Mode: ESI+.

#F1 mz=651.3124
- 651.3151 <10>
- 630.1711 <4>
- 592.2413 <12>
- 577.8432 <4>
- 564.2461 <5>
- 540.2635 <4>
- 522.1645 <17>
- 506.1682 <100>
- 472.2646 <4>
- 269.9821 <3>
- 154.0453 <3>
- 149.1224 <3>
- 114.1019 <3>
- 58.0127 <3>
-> No confident match or formula. Retention 309 s.

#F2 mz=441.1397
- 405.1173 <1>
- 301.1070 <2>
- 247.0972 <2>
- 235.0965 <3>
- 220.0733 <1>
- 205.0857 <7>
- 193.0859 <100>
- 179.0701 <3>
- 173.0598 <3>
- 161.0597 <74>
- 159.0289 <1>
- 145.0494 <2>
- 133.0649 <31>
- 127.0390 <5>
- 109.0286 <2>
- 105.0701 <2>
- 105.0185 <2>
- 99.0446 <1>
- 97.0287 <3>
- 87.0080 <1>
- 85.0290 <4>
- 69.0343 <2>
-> The ion is C20H25O11+. Retention 303 s.
Peak formulas, by exact mass: m/z 205.0857 C12H13O3+ | m/z 193.0859 C11H13O3+ | m/z 161.0597 C10H9O2+ | m/z 133.0649 C9H9O+ | m/z 127.0390 C6H7O3+ | m/z 85.0290 C4H5O2+

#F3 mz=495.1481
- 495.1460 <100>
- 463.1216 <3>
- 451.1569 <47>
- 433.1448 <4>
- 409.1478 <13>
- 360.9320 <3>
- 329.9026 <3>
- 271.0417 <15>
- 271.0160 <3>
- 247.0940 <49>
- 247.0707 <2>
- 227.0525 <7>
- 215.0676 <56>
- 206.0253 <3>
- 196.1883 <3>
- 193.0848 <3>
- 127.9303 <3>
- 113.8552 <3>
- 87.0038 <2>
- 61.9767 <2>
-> C21H28NaO12+; most likely C21H28O12 as [M+Na]+. No structure assigned. Retention 304 s.
Peak formulas, by exact mass: m/z 495.1460 C21H28NaO12+ (precursor) | m/z 463.1216 C20H24NaO11+ loss of CH4O | m/z 451.1569 C20H28NaO10+ loss of CO2 | m/z 409.1478 C18H26NaO9+ loss of C3H2O3 | m/z 271.0417 C9H12NaO8+ | m/z 247.0940 C12H16NaO4+ | m/z 227.0525 C8H12NaO6+ | m/z 215.0676 C11H12NaO3+

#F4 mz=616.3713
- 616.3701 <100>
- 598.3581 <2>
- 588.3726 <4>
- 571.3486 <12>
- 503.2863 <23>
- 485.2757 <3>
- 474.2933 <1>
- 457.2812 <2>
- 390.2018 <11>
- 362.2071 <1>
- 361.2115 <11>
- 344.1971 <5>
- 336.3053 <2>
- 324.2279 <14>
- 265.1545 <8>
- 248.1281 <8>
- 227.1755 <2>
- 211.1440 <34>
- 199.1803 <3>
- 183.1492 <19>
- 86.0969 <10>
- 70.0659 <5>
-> C32H50N5O7+; most likely C32H49N5O7 as [M+H]+. No structure assigned. Retention 316 s.
Peak formulas, by exact mass: m/z 616.3701 C32H50N5O7+ (precursor) | m/z 598.3581 C32H48N5O6+ loss of H2O | m/z 571.3486 C31H47N4O6+ loss of CH3NO | m/z 503.2863 C26H39N4O6+ loss of C6H11NO | m/z 485.2757 C26H37N4O5+ loss of C6H13NO2 | m/z 474.2933 C21H40N5O7+ loss of C11H10 | m/z 457.2812 C25H37N4O4+ loss of C7H13NO3 | m/z 390.2018 C20H28N3O5+ | m/z 362.2071 C19H28N3O4+ | m/z 361.2115 C20H29N2O4+ | m/z 344.1971 C19H26N3O3+ | m/z 324.2279 C17H30N3O3+ | m/z 265.1545 C14H21N2O3+ | m/z 248.1281 C14H18NO3+ | m/z 227.1755 C12H23N2O2+ | m/z 211.1440 C11H19N2O2+ | m/z 199.1803 C11H23N2O+ | m/z 183.1492 C10H19N2O+ | m/z 86.0969 C5H12N+ | m/z 70.0659 C4H8N+

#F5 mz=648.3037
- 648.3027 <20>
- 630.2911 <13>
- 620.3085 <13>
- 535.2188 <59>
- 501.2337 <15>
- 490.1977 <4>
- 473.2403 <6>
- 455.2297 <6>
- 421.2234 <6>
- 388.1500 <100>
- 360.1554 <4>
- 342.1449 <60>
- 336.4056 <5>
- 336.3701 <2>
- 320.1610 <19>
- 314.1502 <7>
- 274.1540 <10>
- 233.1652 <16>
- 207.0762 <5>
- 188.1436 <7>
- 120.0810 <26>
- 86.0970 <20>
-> C34H42N5O8+; most likely C34H41N5O8 as [M+H]+. No structure assigned. Retention 325 s.
Peak formulas, by exact mass: m/z 648.3027 C34H42N5O8+ (precursor) | m/z 630.2911 C34H40N5O7+ loss of H2O | m/z 620.3085 C33H42N5O7+ loss of CO | m/z 535.2188 C28H31N4O7+ loss of C6H11NO | m/z 501.2337 C25H33N4O7+ loss of C9H9NO | m/z 490.1977 C27H28N3O6+ loss of C7H14N2O2 | m/z 473.2403 C24H33N4O6+ loss of C10H9NO2 | m/z 455.2297 C24H31N4O5+ loss of C10H11NO3 | m/z 388.1500 C19H22N3O6+ | m/z 342.1449 C18H20N3O4+ | m/z 320.1610 C16H22N3O4+ | m/z 314.1502 C17H20N3O3+ | m/z 274.1540 C15H20N3O2+ | m/z 233.1652 C14H21N2O+ | m/z 207.0762 C10H11N2O3+ | m/z 188.1436 C13H18N+ | m/z 120.0810 C8H10N+ | m/z 86.0970 C5H12N+

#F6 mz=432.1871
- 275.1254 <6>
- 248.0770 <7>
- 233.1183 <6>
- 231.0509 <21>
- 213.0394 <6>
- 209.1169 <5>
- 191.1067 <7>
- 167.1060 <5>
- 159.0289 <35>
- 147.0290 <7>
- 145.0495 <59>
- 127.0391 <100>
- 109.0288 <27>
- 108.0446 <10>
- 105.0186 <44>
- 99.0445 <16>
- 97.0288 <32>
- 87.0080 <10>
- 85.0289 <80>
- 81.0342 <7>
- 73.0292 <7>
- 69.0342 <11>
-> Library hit: Cc1cc(OC2OC(COC(=O)CC(=O)O)C(O)C(O)C2O)c(C(C)C)cc1O; C19H26O10; [M+NH4]+. No standard was run, so an isomer is possible. Retention 346 s.
Peak formulas, by exact mass: m/z 231.0509 C9H11O7+ | m/z 213.0394 C9H9O6+ | m/z 191.1067 C12H15O2+ | m/z 159.0289 C6H7O5+ | m/z 147.0290 C5H7O5+ | m/z 145.0495 C6H9O4+ | m/z 127.0391 C6H7O3+ | m/z 109.0288 C6H5O2+ | m/z 108.0446 C6H6NO+ | m/z 105.0186 C3H5O4+ | m/z 99.0445 C5H7O2+ | m/z 97.0288 C5H5O2+ | m/z 87.0080 C3H3O3+ | m/z 85.0289 C4H5O2+ | m/z 81.0342 C5H5O+ | m/z 73.0292 C3H5O2+ | m/z 69.0342 C4H5O+

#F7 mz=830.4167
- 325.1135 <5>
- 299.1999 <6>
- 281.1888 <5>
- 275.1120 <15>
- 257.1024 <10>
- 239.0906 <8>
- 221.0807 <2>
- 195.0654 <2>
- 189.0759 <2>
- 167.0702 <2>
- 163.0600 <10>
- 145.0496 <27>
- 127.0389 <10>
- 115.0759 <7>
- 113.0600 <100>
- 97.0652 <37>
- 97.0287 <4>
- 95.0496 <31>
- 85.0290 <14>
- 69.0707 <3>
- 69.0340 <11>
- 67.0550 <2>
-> C40H64NO17+; most likely C40H60O17 as [M+NH4]+. No structure assigned. Retention 348 s.
Peak formulas, by exact mass: m/z 325.1135 C12H21O10+ | m/z 299.1999 C20H27O2+ | m/z 281.1888 C20H25O+ | m/z 275.1120 C12H19O7+ | m/z 257.1024 C12H17O6+ | m/z 239.0906 C12H15O5+ | m/z 163.0600 C6H11O5+ | m/z 145.0496 C6H9O4+ | m/z 127.0389 C6H7O3+ | m/z 115.0759 C6H11O2+ | m/z 113.0600 C6H9O2+ | m/z 97.0652 C6H9O+ | m/z 97.0287 C5H5O2+ | m/z 95.0496 C6H7O+ | m/z 85.0290 C4H5O2+ | m/z 69.0340 C4H5O+

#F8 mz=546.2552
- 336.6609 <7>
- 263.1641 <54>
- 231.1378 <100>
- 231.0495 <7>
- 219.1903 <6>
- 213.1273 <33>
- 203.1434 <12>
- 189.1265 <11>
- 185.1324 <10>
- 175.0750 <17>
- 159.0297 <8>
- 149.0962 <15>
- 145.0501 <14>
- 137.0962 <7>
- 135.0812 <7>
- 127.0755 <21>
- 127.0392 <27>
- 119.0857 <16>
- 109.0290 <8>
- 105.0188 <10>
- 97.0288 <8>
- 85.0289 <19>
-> C25H40NO12+; most likely C25H36O12 as [M+NH4]+. No structure assigned. Retention 354 s.
Peak formulas, by exact mass: m/z 263.1641 C16H23O3+ | m/z 231.1378 C15H19O2+ | m/z 231.0495 C9H11O7+ | m/z 213.1273 C15H17O+ | m/z 203.1434 C14H19O+ | m/z 185.1324 C14H17+ | m/z 175.0750 C11H11O2+ | m/z 159.0297 C6H7O5+ | m/z 149.0962 C10H13O+ | m/z 145.0501 C6H9O4+ | m/z 137.0962 C9H13O+ | m/z 135.0812 C9H11O+ | m/z 127.0755 C7H11O2+ | m/z 127.0392 C6H7O3+ | m/z 119.0857 C9H11+ | m/z 109.0290 C6H5O2+ | m/z 105.0188 C3H5O4+ | m/z 97.0288 C5H5O2+ | m/z 85.0289 C4H5O2+

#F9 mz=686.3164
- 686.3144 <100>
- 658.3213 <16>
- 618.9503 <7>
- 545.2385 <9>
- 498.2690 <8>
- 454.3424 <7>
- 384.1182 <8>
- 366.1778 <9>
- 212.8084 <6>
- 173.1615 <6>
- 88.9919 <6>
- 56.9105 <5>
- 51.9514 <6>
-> The ion is C35H45N5NaO8+. This ion alone may not settle the call. Retention 343 s.
Peak formulas, by exact mass: m/z 686.3144 C35H45N5NaO8+ (precursor) | m/z 658.3213 C34H45N5NaO7+ loss of CO

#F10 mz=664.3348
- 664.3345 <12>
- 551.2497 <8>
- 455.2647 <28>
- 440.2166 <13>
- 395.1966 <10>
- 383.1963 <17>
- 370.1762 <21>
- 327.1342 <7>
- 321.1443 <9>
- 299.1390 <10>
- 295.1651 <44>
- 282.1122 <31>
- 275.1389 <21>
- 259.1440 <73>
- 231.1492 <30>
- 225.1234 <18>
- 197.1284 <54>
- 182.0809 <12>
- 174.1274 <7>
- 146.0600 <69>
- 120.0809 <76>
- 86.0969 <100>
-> The ion is C35H46N5O8+. Retention 342 s.
Peak formulas, by exact mass: m/z 664.3345 C35H46N5O8+ (precursor) | m/z 551.2497 C29H35N4O7+ loss of C6H11NO | m/z 395.1966 C23H27N2O4+ | m/z 383.1963 C22H27N2O4+ | m/z 370.1762 C20H24N3O4+ | m/z 327.1342 C18H19N2O4+ | m/z 321.1443 C16H21N2O5+ | m/z 299.1390 C17H19N2O3+ | m/z 295.1651 C15H23N2O4+ | m/z 282.1122 C17H16NO3+ | m/z 275.1389 C15H19N2O3+ | m/z 259.1440 C15H19N2O2+ | m/z 231.1492 C14H19N2O+ | m/z 225.1234 C11H17N2O3+ | m/z 197.1284 C10H17N2O2+ | m/z 182.0809 C9H12NO3+ | m/z 174.1274 C12H16N+ | m/z 146.0600 C9H8NO+ | m/z 120.0809 C8H10N+ | m/z 86.0969 C5H12N+

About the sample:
Species: Notocactus
Acquired on: Orbitrap Fusion
Study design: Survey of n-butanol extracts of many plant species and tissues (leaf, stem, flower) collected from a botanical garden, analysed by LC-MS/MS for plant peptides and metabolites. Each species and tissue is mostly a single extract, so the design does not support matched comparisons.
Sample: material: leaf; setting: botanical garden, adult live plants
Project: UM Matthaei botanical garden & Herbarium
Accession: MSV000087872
